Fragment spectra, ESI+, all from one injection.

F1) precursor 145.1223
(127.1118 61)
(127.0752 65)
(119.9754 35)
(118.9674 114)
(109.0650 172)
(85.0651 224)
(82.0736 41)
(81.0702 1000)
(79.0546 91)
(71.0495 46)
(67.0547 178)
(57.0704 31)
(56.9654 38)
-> Likely formula C8H16O2 ([M+H]+, ion C8H17O2+). Confidence 0.96. RT 9.5 min.
Peak assignments: 127.1118 = C8H15O+ (H2O lost); 85.0651 = C5H9O+ (C3H8O lost); 81.0702 = C6H9+ (C2H8O2 lost); 79.0546 = C6H7+ (C2H10O2 lost); 71.0495 = C4H7O+ (C4H10O lost); 67.0547 = C5H7+ (C3H10O2 lost)

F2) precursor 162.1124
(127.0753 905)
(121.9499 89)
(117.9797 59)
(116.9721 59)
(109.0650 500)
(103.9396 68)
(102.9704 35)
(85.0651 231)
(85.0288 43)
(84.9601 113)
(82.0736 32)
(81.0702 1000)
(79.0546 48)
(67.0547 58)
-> Likely formula C7H12O3 ([M+NH4]+, ion C7H16NO3+). Confidence 0.96. RT 9.5 min.
Ranked candidates for C7H12O3 [M+NH4]+: 5-(2-hydroxypropyl)oxolan-2-one, CC(O)CC1CCC(=O)O1, p=0.23; 4-hydroxy-6,6-dimethyloxan-2-one, CC1(C)CC(O)CC(=O)O1, p=0.04; something else, p=0.73
Peak assignments: 127.0753 = C7H11O2+ (H2O + NH3 lost); 109.0650 = C7H9O+ (2 H2O + NH3 lost); 85.0651 = C5H9O+ (C2H7NO2 lost); 85.0288 = C4H5O2+ (C3H11NO lost); 81.0702 = C6H9+ (CH7NO3 lost); 79.0546 = C6H7+ (CH9NO3 lost); 67.0547 = C5H7+ (C2H9NO3 lost)

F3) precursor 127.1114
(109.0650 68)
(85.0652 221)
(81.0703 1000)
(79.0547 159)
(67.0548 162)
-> Likely formula C8H14O ([M+H]+, ion C8H15O+). Confidence 0.91. RT 9.5 min.
Peak assignments: 85.0652 = C5H9O+ (C3H6 lost); 81.0703 = C6H9+ (C2H6O lost); 79.0547 = C6H7+ (C2H8O lost); 67.0548 = C5H7+ (C3H8O lost)

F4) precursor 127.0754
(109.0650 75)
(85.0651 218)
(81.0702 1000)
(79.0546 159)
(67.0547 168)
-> Composition C7H11O2+; not identified further. Confidence 1.00. RT 9.6 min.
Peak assignments: 109.0650 = C7H9O+ (H2O lost); 85.0651 = C5H9O+ (C2H2O lost); 81.0702 = C6H9+ (CH2O2 lost); 79.0546 = C6H7+ (CH4O2 lost); 67.0547 = C5H7+ (C2H4O2 lost)

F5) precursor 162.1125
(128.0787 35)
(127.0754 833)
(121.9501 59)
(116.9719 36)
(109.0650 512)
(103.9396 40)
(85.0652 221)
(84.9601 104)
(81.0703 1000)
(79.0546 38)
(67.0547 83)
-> Likely formula C7H12O3 ([M+NH4]+, ion C7H16NO3+). Confidence 0.96. RT 9.6 min.
Ranked candidates for C7H12O3 [M+NH4]+: 5-(2-hydroxypropyl)oxolan-2-one, CC(O)CC1CCC(=O)O1, p=0.23; 4-hydroxy-6,6-dimethyloxan-2-one, CC1(C)CC(O)CC(=O)O1, p=0.04; something else, p=0.73
Peak assignments: 127.0754 = C7H11O2+ (H2O + NH3 lost); 109.0650 = C7H9O+ (2 H2O + NH3 lost); 85.0652 = C5H9O+ (C2H7NO2 lost); 81.0703 = C6H9+ (CH7NO3 lost); 67.0547 = C5H7+ (C2H9NO3 lost)

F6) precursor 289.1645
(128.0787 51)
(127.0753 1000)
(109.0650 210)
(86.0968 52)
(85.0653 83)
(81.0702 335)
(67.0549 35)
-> Composition C14H25O6+; not identified further. Confidence 1.00. RT 9.6 min.
Peak assignments: 127.0753 = C7H11O2+; 109.0650 = C7H9O+; 85.0653 = C5H9O+; 81.0702 = C6H9+

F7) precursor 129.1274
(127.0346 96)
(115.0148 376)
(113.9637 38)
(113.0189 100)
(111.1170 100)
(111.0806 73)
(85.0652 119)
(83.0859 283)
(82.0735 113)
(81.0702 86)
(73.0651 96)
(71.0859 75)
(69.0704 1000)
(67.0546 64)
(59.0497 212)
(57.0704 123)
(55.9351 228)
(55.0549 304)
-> Likely formula C8H16O ([M+H]+, ion C8H17O+). Confidence 0.95. RT 9.7 min.
Ranked candidates for C8H16O [M+H]+: 1-Octen-3-ol, C=CC(O)CCCCC, p=0.27; 2-methylhept-3-en-2-ol, CCCC=CC(C)(C)O, p=0.05; 2-Octen-4-ol, CC=CC(O)CCCC, p=0.03; something else, p=0.65
Peak assignments: 111.1170 = C8H15+ (H2O lost); 85.0652 = C5H9O+ (C3H8 lost); 83.0859 = C6H11+ (C2H6O lost); 81.0702 = C6H9+ (C2H8O lost); 73.0651 = C4H9O+ (C4H8 lost); 71.0859 = C5H11+ (C3H6O lost); 69.0704 = C5H9+ (C3H8O lost); 67.0546 = C5H7+ (C3H10O lost); 59.0497 = C3H7O+ (C5H10 lost); 57.0704 = C4H9+ (C4H8O lost); 55.0549 = C4H7+ (C4H10O lost)

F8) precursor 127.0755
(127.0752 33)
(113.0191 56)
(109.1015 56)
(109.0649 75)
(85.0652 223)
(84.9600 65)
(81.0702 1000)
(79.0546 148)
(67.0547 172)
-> Composition C7H11O2+; not identified further. Confidence 1.00. RT 9.7 min.
Peak assignments: 127.0752 = C7H11O2+ precursor; 109.0649 = C7H9O+ (H2O lost); 85.0652 = C5H9O+ (C2H2O lost); 81.0702 = C6H9+ (CH2O2 lost); 79.0546 = C6H7+ (CH4O2 lost); 67.0547 = C5H7+ (C2H4O2 lost)

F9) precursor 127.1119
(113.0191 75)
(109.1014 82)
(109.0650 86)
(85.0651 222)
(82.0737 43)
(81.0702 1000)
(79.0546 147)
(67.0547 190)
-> Composition C8H15O+; not identified further. Confidence 1.00. RT 9.7 min.
Peak assignments: 109.1014 = C8H13+ (H2O lost); 85.0651 = C5H9O+ (C3H6 lost); 81.0702 = C6H9+ (C2H6O lost); 79.0546 = C6H7+ (C2H8O lost); 67.0547 = C5H7+ (C3H8O lost)

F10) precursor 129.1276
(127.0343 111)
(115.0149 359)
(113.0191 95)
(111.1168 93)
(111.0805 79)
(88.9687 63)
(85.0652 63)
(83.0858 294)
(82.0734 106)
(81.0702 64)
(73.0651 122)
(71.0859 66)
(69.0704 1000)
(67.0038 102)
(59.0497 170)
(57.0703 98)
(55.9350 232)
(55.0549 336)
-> Likely formula C8H16O ([M+H]+, ion C8H17O+). Confidence 0.95. RT 9.8 min.
Ranked candidates for C8H16O [M+H]+: 1-Octen-3-ol, C=CC(O)CCCCC, p=0.27; 2-methylhept-3-en-2-ol, CCCC=CC(C)(C)O, p=0.05; 2-Octen-4-ol, CC=CC(O)CCCC, p=0.03; something else, p=0.65
Peak assignments: 111.1168 = C8H15+ (H2O lost); 85.0652 = C5H9O+ (C3H8 lost); 83.0858 = C6H11+ (C2H6O lost); 81.0702 = C6H9+ (C2H8O lost); 73.0651 = C4H9O+ (C4H8 lost); 71.0859 = C5H11+ (C3H6O lost); 69.0704 = C5H9+ (C3H8O lost); 59.0497 = C3H7O+ (C5H10 lost); 57.0703 = C4H9+ (C4H8O lost); 55.0549 = C4H7+ (C4H10O lost)

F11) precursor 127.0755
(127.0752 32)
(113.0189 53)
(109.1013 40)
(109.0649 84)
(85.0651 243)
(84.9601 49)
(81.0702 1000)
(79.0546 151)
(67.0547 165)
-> Composition C7H11O2+; not identified further. Confidence 1.00. RT 9.8 min.
Peak assignments: 127.0752 = C7H11O2+ precursor; 109.0649 = C7H9O+ (H2O lost); 85.0651 = C5H9O+ (C2H2O lost); 81.0702 = C6H9+ (CH2O2 lost); 79.0546 = C6H7+ (CH4O2 lost); 67.0547 = C5H7+ (C2H4O2 lost)

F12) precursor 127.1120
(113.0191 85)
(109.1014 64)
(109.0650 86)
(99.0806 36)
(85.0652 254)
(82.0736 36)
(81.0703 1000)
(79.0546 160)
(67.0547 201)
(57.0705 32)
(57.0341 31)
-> Composition C8H15O+; not identified further. Confidence 1.00. RT 9.8 min.
Peak assignments: 109.1014 = C8H13+ (H2O lost); 85.0652 = C5H9O+ (C3H6 lost); 81.0703 = C6H9+ (C2H6O lost); 79.0546 = C6H7+ (C2H8O lost); 67.0547 = C5H7+ (C3H8O lost)

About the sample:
Source: Pavona decussata
Mass spectrometer: ThermoTM Q-ExactiveTM mass spectrometer
Preparation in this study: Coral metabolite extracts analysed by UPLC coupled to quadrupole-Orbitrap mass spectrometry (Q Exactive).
Material: coral
Dataset: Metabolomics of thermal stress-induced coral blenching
